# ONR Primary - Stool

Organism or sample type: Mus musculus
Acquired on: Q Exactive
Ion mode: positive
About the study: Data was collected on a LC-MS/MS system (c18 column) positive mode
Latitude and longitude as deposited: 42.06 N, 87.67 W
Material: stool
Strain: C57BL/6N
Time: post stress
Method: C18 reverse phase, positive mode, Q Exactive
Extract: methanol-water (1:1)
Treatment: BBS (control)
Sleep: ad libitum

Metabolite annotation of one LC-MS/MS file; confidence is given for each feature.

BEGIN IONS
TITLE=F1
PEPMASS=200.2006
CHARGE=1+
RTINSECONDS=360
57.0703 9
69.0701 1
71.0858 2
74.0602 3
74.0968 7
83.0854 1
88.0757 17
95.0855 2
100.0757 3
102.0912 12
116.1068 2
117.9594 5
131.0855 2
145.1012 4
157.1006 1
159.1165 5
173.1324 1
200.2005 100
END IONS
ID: Ion C12H26NO+, likely [M+H]+ of C12H25NO; structure open. Likely class: Fatty Acyls.
Structure candidates for C12H25NO [M+H]+, most likely first: Dodecanamide, CCCCCCCCCCCC(N)=O 0.38; N,N-Dimethyldecanamide, CCCCCCCCCC(=O)N(C)C 0.06; other 0.56

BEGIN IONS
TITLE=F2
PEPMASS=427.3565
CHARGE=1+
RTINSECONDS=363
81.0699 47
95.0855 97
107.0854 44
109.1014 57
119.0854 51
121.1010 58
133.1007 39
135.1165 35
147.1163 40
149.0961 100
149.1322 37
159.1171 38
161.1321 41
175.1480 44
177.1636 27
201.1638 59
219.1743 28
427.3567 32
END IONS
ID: The ion is C29H47O2+.

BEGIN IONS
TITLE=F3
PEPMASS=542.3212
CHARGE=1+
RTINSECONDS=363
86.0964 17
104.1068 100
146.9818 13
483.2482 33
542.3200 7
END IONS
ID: Ion C26H50NNaO7P+, likely [M+Na]+ of C26H50NO7P; structure open. Likely class: Glycerophospholipids.

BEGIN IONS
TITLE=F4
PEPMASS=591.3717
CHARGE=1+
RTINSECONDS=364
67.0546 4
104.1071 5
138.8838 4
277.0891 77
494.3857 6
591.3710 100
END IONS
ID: Not annotated.

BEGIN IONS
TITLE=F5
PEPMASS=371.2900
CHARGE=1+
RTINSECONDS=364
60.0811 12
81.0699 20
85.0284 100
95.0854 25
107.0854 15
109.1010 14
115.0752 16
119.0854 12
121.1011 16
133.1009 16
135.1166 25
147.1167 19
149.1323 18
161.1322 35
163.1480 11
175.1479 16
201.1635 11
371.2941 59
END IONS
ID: No confident match or formula.

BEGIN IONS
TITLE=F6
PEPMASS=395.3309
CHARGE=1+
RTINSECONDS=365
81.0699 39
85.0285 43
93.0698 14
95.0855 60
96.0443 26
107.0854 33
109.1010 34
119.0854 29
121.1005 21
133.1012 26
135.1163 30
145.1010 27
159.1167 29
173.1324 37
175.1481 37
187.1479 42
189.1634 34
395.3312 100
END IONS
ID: The ion is C28H43O+.

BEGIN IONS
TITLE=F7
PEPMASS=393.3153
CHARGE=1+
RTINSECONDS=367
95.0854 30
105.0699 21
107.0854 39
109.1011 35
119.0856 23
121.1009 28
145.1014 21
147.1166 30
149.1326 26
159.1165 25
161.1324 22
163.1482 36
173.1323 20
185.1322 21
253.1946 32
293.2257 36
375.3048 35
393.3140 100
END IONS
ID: The ion is C28H41O+.

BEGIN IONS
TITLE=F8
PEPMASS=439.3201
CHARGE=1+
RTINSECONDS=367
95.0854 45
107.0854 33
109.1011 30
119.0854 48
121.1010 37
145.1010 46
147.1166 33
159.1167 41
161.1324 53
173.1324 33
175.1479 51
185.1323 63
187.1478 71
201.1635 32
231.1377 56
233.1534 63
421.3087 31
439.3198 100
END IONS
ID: Level 3: related to the [M+H]+ ion of a known compound, CC(=CCCC(C)C1CCC2(C)C3=CCC4C(C)(C)C(=O)CCC4(C)C3CCC12C)C(=O)O, with -CH4 (-16.0313 Da). (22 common, 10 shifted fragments) That gives C29H42O3 ([M+H]+). Treat the relationship as a lead only.

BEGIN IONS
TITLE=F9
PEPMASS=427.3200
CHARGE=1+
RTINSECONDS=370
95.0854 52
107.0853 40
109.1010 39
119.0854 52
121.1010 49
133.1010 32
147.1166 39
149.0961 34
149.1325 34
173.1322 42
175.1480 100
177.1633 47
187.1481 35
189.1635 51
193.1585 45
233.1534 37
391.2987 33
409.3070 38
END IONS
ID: The ion is C28H43O3+.

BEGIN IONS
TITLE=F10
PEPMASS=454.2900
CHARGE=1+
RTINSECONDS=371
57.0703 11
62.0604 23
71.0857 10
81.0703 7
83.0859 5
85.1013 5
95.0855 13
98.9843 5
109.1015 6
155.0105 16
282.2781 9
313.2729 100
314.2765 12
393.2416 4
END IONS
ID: LPE 16:0, C21H44NO7P, [M+H]+; lysophosphatidylethanolamine by its class-specific fragments. The spectrum gives chain length, not branching or attachment site.

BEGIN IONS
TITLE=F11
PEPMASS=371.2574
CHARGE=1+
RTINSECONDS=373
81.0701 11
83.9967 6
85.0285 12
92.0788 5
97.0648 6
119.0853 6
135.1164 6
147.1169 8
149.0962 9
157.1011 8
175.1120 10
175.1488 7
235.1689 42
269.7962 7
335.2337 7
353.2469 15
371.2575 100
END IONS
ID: The ion is C24H35O3+. Likely class: Steroids and steroid derivatives.

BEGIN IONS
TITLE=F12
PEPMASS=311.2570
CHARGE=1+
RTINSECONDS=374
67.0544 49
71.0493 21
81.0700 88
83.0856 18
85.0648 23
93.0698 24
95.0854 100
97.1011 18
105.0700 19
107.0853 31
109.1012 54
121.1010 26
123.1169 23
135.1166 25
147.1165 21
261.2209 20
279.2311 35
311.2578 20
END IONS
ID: The ion is C19H35O3+. Likely class: Fatty Acyls.

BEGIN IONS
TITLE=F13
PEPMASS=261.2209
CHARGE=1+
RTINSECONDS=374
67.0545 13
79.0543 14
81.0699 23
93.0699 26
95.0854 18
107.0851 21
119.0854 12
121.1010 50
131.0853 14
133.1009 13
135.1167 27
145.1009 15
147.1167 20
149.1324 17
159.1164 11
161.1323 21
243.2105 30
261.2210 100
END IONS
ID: The ion is C18H29O+.

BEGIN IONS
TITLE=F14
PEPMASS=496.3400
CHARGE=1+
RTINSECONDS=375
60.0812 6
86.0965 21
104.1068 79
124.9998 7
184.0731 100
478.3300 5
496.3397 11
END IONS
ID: Level 3: LPC 16:0 | C24H50NO7P | [M+H]+.

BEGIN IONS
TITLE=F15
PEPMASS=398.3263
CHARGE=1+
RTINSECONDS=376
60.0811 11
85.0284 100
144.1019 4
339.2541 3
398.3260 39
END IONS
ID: The ion is C23H44NO4+. Likely class: Fatty Acyls.

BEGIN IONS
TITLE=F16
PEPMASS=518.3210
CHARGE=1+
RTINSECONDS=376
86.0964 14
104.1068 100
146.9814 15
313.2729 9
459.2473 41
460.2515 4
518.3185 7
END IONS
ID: [M+Na]+ of LPC 16:0, C24H50NO7P; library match, given at the level the spectrum supports. Branching and the place of the chain on the backbone are not determined. Class: lysophosphatidylcholine.

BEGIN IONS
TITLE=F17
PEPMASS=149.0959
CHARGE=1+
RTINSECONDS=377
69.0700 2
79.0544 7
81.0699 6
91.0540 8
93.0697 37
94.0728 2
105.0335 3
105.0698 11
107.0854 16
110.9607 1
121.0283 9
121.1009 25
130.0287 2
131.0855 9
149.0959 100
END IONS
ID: The ion is C10H13O+.

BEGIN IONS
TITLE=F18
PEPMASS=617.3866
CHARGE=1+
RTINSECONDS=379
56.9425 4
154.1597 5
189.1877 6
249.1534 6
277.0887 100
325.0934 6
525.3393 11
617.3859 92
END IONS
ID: No annotation.

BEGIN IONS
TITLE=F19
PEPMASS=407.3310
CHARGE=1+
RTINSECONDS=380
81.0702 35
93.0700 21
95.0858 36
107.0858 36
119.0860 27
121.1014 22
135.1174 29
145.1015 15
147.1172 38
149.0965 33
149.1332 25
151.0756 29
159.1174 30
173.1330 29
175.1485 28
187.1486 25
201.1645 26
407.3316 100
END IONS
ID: The ion is C29H43O+.

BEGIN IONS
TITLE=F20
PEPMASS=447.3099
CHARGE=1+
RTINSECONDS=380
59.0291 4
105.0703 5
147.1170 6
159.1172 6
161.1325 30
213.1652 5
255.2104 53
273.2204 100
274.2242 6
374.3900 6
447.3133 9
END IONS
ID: The ion is C27H43O5+. Likely class: Steroids and steroid derivatives.

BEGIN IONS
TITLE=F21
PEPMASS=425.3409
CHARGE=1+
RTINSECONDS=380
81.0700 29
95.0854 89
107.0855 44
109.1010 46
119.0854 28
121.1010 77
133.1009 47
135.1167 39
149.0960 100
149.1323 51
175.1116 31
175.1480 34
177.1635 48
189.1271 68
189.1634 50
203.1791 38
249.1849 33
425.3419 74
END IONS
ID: The ion is C29H45O2+.

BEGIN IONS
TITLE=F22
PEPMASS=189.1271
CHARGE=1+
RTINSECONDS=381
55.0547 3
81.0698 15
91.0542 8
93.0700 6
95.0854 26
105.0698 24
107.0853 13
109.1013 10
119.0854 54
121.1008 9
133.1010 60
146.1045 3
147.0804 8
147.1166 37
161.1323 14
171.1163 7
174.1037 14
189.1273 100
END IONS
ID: The ion is C13H17O+. May be an in-source fragment of F21.

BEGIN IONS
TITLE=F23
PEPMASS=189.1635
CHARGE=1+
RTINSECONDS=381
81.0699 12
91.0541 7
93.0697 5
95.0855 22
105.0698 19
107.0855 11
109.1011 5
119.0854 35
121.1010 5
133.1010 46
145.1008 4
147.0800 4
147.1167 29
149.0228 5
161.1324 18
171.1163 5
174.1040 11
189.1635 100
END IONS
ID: The ion is C14H21+.

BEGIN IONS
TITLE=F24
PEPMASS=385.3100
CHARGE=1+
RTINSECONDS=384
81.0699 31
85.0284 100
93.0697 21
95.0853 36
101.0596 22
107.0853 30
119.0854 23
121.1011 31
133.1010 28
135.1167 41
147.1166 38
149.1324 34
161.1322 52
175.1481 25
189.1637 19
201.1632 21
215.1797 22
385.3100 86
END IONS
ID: The ion is C26H41O2+. Likely class: Steroids and steroid derivatives.

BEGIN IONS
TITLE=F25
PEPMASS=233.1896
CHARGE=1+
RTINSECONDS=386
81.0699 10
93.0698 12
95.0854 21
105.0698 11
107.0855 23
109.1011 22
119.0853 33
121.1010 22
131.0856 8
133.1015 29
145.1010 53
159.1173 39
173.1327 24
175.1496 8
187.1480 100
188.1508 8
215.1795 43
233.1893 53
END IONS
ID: The ion is C16H25O+.

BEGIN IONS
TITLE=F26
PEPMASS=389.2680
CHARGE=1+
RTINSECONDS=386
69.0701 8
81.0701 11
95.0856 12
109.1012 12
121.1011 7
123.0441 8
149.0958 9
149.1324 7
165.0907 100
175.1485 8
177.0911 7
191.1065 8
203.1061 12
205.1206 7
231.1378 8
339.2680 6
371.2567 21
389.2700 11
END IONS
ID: The ion is C24H37O4+.

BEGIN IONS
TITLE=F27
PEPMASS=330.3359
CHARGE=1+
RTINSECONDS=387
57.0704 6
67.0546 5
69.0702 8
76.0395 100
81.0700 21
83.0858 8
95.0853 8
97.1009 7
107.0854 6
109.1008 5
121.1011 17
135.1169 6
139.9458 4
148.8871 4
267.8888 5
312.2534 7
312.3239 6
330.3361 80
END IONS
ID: The ion is C20H44NO2+.

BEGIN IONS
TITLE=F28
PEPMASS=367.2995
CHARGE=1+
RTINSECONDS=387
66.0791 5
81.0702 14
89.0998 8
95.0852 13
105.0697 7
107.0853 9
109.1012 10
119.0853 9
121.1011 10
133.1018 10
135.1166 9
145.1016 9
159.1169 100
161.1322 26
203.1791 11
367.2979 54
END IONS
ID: Ion formula probably C26H39O+.

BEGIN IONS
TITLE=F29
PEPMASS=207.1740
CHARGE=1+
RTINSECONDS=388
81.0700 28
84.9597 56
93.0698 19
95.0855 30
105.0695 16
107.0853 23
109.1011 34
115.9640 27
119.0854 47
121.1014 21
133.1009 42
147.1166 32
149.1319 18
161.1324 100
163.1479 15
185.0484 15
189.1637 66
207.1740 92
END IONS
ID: The ion is C14H23O+.
